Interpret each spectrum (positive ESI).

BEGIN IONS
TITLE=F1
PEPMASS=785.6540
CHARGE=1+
785.6590 5 precursor
767.6400 2
184.0739 100 C5H15NO4P+
125.0000 6 C2H6O4P+
86.0965 5 C5H12N+
END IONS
Lipid SM 40:2;O2 (C45H89N2O6P, [M+H]+); chains and positions are not fixed. Confidence 0.96. RT 8.2 min. Energy setting: 35.

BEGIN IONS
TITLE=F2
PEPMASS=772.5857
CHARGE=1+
755.5883 2
727.6245 5
709.6215 3
691.6014 2
676.5309 1
617.6123 2
617.5521 100 C40H73O4+
429.3739 3
341.3429 2
265.2530 2
236.7288 1
184.0736 9 C5H15NO4P+
177.1122 2
165.0914 3
156.0425 1
135.1171 2
133.0862 4
123.1168 1
121.1012 2
109.1012 2
107.0858 2
97.1013 3
95.0855 5 C7H11+
93.0701 1
89.0597 5
85.1012 1
END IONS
The ion is C43H83NO8P+. Class: Glycerophospholipids. Confidence 0.99. RT 8.2 min. Energy setting: 35.

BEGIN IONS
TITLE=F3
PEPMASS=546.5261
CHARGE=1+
528.6550 1
528.5157 12 C36H66NO+ (loss of H2O)
519.4523 1
346.0086 1
312.3265 1
289.9621 1
264.2711 2
262.2539 2
252.2331 1
234.2223 100 C16H28N+
165.1381 1
108.1137 1
108.0809 4 C7H10N+
107.0856 1
94.0653 3
90.0964 1
89.0598 2
72.9942 1
END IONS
The ion is C36H68NO2+. Confidence 0.99. RT 8.2 min. Energy setting: 35.

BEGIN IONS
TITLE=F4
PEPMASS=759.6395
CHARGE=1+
759.6502 3
692.6936 3
618.5554 70
617.5505 3
305.6909 2
288.1890 2
184.0738 100 C5H15NO4P+
165.0920 2
135.1172 3
125.0002 5 C2H6O4P+
123.8724 1
121.1015 2
114.8690 1
109.1016 2
105.9397 1
97.9497 1
97.0763 3
95.0858 3
93.0701 1
86.0966 4 C5H12N+
END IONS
Likely formula C43H87N2O6P ([M+H]+, ion C43H88N2O6P+). Confidence 0.96. RT 8.2 min. Energy setting: 35.

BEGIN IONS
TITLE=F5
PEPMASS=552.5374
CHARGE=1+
552.5426 2
535.4600 4
534.5267 32 C35H68NO2+ (loss of H2O)
534.4421 2
516.5156 6 C35H66NO+ (loss of 2 H2O)
504.5164 4
466.5022 2
354.8405 2
300.3542 3
299.3511 6
298.3477 3
282.2797 12 C18H36NO+
278.2853 3
264.2693 100 C18H34N+
257.2138 2
252.2695 7 C17H34N+
250.2536 21 C17H32N+
238.2533 3
236.2380 5 C16H30N+
222.2220 5 C15H28N+
208.2063 11 C14H26N+
177.1128 2
176.9821 2
133.0861 5
113.0863 2
95.0855 2
89.0598 9
82.0652 5 C5H8N+
END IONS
Fragments are those of a ceramide. Mass fits Cer 18:1;O2/17:0, C35H69NO3, as [M+H]+. RT 8.2 min. Energy setting: 35.

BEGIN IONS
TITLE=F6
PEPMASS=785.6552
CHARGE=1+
785.6566 4 precursor
236.2380 1
184.0738 100 C5H15NO4P+
125.0000 5 C2H6O4P+
86.0965 5 C5H12N+
END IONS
Lipid SM 40:2;O2 (C45H89N2O6P, [M+H]+); chains and positions are not fixed. Confidence 0.97. RT 8.3 min. Energy setting: 35.

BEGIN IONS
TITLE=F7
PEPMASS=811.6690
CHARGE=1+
811.6696 6 precursor
793.6627 1
788.9878 1
184.0738 100 C5H15NO4P+
125.0000 6 C2H6O4P+
END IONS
Likely formula C47H91N2O6P ([M+H]+, ion C47H92N2O6P+). Class: Sphingolipids. Confidence 0.96. RT 8.3 min. Energy setting: 35.

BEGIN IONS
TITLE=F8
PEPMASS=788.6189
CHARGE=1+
788.6184 21 precursor
591.5352 2
327.2909 1
184.0738 100 C5H15NO4P+
133.0861 1
125.0001 6 C2H6O4P+
89.0598 2
86.0965 5 C5H12N+
END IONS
[M+H]+ of PC 36:1, C44H86NO8P (rule-based lipid annotation). RT 8.3 min. Energy setting: 35.

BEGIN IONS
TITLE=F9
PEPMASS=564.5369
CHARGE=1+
564.5316 24 precursor
547.3372 11
546.5266 37 C36H68NO2+ (loss of H2O)
528.5146 30 C36H66NO+ (loss of 2 H2O)
425.0120 12
359.0301 29
356.3556 10
341.0190 11
282.2804 11 C18H36NO+
281.8904 12
264.2691 57 C18H34N+
236.8677 14
234.2219 17 C16H28N+
223.0645 19
209.1018 13
208.2064 83 C14H26N+
206.1908 100 C14H24N+
196.2066 14 C13H26N+
186.0396 10
133.0861 31
89.0598 32
END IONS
[M+H]+ of Cer 36:2;O2, C36H69NO3 (rule-based lipid annotation). Sum composition; the individual chains are not resolved. RT 8.3 min. Energy setting: 35.

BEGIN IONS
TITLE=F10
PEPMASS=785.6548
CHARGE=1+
785.6586 5 precursor
767.6287 3
559.5669 1
445.2797 1
237.2415 4
236.2379 8 C16H30N+
225.2414 1
184.0738 100 C5H15NO4P+
125.0000 6 C2H6O4P+
98.9843 1
86.0965 5 C5H12N+
END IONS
[M+H]+ of SM 40:2;O2, C45H89N2O6P (rule-based lipid annotation). Sum composition; the individual chains are not resolved. RT 8.3 min. Energy setting: 35.

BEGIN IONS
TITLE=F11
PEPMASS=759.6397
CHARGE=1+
759.6432 4 precursor
618.5568 4
184.0738 100 C5H15NO4P+
125.0000 5 C2H6O4P+
104.1071 1
86.0965 5 C5H12N+
END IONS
Lipid: SM 38:1;O2 (C43H87N2O6P, [M+H]+). RT 8.3 min. Energy setting: 35.

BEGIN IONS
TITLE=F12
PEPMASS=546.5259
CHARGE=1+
528.7882 2
528.5163 18 C36H66NO+ (loss of H2O)
309.3033 2
234.2219 8 C16H28N+
208.7647 2
206.1907 100 C14H24N+
151.8422 2
151.0970 4
108.0809 4
95.0856 2
94.0652 2
89.0598 3
78.9236 2
END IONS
The ion is C36H68NO2+. Confidence 1.00. RT 8.3 min. Energy setting: 35.

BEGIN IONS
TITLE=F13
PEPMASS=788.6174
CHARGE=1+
788.6196 23 precursor
771.5918 2
725.6133 5
591.5372 4 C38H71O4+
561.3272 1
419.3546 2
402.2548 1
374.6899 1
353.3072 2
327.2909 2
313.3106 1
313.2754 3
307.9930 1
264.9041 1
184.0738 100 C5H15NO4P+
180.0565 1
177.1123 2
175.0965 1
166.0596 1
165.0916 2
163.1484 1
149.1447 1
133.0861 5
125.0001 7 C2H6O4P+
97.1014 1
89.0598 3
86.0965 6 C5H12N+
END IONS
Level 3: PC 36:1 | C44H86NO8P | [M+H]+. RT 8.4 min. Energy setting: 35.

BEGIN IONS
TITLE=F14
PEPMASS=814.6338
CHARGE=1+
814.6371 17 precursor
583.0705 1
556.4454 1
479.5337 1
405.4523 1
357.7703 1
347.9489 1
254.2644 1
252.0120 1
238.1062 1
199.1259 2
191.1077 1
186.0786 2
185.0771 3
184.0738 100 C5H15NO4P+
177.1127 5
133.0861 9
131.0706 1
124.9999 5 C2H6O4P+
117.0910 2
89.0598 11
87.0441 3
END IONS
Likely formula C46H88NO8P ([M+H]+, ion C46H89NO8P+). Confidence 0.96. RT 8.4 min. Energy setting: 35.

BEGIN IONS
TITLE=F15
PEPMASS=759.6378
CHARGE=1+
618.5562 4
573.5140 2
439.8313 2
435.9992 2
353.7455 2
345.2754 2
256.8329 2
224.8873 2
209.0679 2
185.7973 2
184.0737 100 C5H15NO4P+
166.0950 3
165.0913 6 C10H13O2+
148.1772 2
143.9811 2
125.0001 7 C2H6O4P+
110.8853 1
95.0852 1
86.9417 1
86.0965 6 C5H12N+
END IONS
Lipid: SM 38:1;O2 (C43H87N2O6P, [M+H]+). Sum composition; the individual chains are not resolved. RT 8.4 min. Energy setting: 35.

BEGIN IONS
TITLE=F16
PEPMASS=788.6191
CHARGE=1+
788.6192 20 precursor
771.5886 3
743.6250 2
725.6137 3
591.5374 48
532.4953 3
491.3737 3
405.1591 2
353.3291 3
353.3069 45 C25H39N+•
339.2903 3
327.2902 4 C20H39O3+
313.2749 49 C19H37O3+
266.2937 2
239.2376 2
184.0738 100 C5H15NO4P+
177.1645 2
177.1127 2
165.0914 3
133.0862 6
125.0000 6 C2H6O4P+
123.1171 2
121.1015 2
109.1013 4 C8H13+
97.1012 2
95.0856 6 C7H11+
89.0598 7
86.0965 6 C5H12N+
END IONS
Fragments are those of a phosphatidylcholine. Mass fits PC 36:1, C44H86NO8P, as [M+H]+. RT 8.4 min. Energy setting: 35.

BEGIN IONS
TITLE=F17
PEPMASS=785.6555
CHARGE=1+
785.6562 4 precursor
767.6428 1
184.0738 100 C5H15NO4P+
125.0000 5 C2H6O4P+
86.0965 6 C5H12N+
END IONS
Lipid SM 40:2;O2 (C45H89N2O6P, [M+H]+); chains and positions are not fixed. Confidence 0.96. RT 8.4 min. Energy setting: 35.

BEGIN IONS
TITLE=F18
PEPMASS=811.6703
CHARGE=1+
811.6698 6 precursor
793.6685 3
778.7266 1
773.4239 1
184.0737 100 C5H15NO4P+
125.0046 1
124.9999 6 C2H6O4P+
END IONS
Fragments are those of a sphingomyelin. Mass fits SM 42:3;O2, C47H91N2O6P, as [M+H]+. RT 8.4 min. Energy setting: 35.

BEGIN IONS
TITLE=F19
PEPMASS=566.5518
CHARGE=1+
566.5511 45 precursor
548.5416 94 C36H70NO2+ (loss of H2O)
530.5300 23 C36H68NO+ (loss of 2 H2O)
481.8814 7
425.8477 7
406.0198 8
337.7228 7
333.0131 8
310.3093 7
302.3058 20 C18H40NO2+
296.2949 14 C19H38NO+
292.3014 11
284.2955 69 C18H38NO+
283.2824 9
282.2797 31 C18H36NO+
278.2849 100 C19H36N+
275.1270 7
266.2851 31 C18H36N+
264.2690 67 C18H34N+
249.1564 6
130.0652 10
117.0861 8
102.8813 7
89.0599 10
85.1012 7 C6H13+
83.0858 7 C6H11+
81.0700 15 C6H9+
END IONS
Fragments are those of a ceramide. Mass fits Cer 36:1;O2, C36H71NO3, as [M+H]+. RT 8.4 min. Energy setting: 35.

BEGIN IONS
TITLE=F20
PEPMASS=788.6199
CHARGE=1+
788.6142 34 precursor
591.5367 50 C38H71O4+
353.3062 43 C22H41O3+
313.2745 48 C19H37O3+
261.1130 22 C15H17O4+
237.1124 22 C13H17O4+
235.0971 67 C13H15O4+
221.0812 26 C12H13O4+
217.0864 24 C13H13O3+
205.0865 18 C12H13O3+
203.0708 33 C12H11O3+
197.0813 72 C10H13O4+
184.0737 100 C5H15NO4P+
183.0655 36 C9H11O4+
163.1484 16 C12H19+
161.1327 19 C12H17+
149.1328 24 C11H17+
147.1171 21 C11H15+
135.1170 22 C10H15+
133.0861 21
123.1170 24 C9H15+
121.1014 38 C9H13+
109.1013 42 C8H13+
107.0857 33 C8H11+
105.0700 16 C8H9+
95.0856 48 C7H11+
93.0699 21 C7H9+
89.0598 21
END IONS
Lipid: PC 36:1 (C44H86NO8P, [M+H]+). RT 8.5 min. Energy setting: 35.

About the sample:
Sample origin: Homo sapiens
MS platform: Obitrap ID-X Tribrid
Study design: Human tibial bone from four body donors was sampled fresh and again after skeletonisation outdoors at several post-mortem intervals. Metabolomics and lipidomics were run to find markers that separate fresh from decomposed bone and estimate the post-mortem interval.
Sample: material: tibial bone; method: reversed-phase C18, positive ESI, lipidomics; time: 219 days post-mortem; decomposition stage: Skeletonised; clinical group: deceased body donor
Dataset: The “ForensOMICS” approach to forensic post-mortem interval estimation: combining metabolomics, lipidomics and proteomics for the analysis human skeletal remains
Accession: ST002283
